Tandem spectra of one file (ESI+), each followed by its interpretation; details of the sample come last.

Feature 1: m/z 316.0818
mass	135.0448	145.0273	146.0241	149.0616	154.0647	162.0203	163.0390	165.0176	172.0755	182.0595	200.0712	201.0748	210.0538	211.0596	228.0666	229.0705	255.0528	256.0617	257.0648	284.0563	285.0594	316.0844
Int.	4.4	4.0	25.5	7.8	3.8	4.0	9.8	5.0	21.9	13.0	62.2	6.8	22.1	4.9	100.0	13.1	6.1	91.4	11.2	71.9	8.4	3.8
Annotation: C16H14NO6+; most likely C16H13NO6 as [M+H]+. No structure assigned. RT = 187 s.
Peak assignments: 135.0448 C8H7O2+ | 163.0390 C9H7O3+ | 172.0755 C11H10NO+ | 182.0595 C12H8NO+ | 200.0712 C12H10NO2+ | 228.0666 C13H10NO3+ | 256.0617 C14H10NO4+ | 284.0563 C15H10NO5+ | 316.0844 C16H14NO6+ (precursor)

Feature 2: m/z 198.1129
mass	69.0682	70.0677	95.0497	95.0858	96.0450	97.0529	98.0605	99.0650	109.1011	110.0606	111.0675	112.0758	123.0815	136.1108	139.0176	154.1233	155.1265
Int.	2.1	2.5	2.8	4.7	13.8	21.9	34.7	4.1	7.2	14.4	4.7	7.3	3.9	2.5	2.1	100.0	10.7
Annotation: C10H16NO3+; most likely C10H15NO3 as [M+H]+. No structure assigned. RT = 188 s.
Peak assignments: 95.0858 C7H11+ | 96.0450 C5H6NO+ | 98.0605 C5H8NO+ | 109.1011 C8H13+ | 110.0606 C6H8NO+ | 112.0758 C6H10NO+ | 154.1233 C9H16NO+

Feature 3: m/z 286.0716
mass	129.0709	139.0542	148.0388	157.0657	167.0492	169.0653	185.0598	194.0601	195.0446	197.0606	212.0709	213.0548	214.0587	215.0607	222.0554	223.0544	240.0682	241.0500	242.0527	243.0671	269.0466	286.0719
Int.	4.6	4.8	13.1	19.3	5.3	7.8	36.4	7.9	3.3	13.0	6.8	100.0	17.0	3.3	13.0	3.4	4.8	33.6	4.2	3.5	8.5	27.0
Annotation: C15H12NO5+; most likely C15H11NO5 as [M+H]+. No structure assigned. RT = 182 s.
Peak assignments: 129.0709 C10H9+ | 139.0542 C11H7+ | 148.0388 C8H6NO2+ | 157.0657 C11H9O+ | 167.0492 C12H7O+ | 169.0653 C12H9O+ | 185.0598 C12H9O2+ | 194.0601 C13H8NO+ | 197.0606 C13H9O2+ | 212.0709 C13H10NO2+ | 213.0548 C13H9O3+ | 222.0554 C14H8NO2+ | 241.0500 C14H9O4+ | 286.0719 C15H12NO5+ (precursor)
Possible structures for C15H11NO5 [M+H]+ (probability): O=Cc1cc(O)c(O)c(C2NC(=O)c3c(O)cccc32)c1, p=0.21 | none of these, p=0.79

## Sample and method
Source: Coniochaeta discospora
Acquired on: impact HD
Preparation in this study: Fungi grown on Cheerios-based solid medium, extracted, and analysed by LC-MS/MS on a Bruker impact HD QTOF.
Material: fungal culture extract
Medium: Cheerios-based medium
Title: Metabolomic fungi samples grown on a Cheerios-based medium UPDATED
Tags: Metabolomic, fungi, Microbes, Cheerios
MassIVE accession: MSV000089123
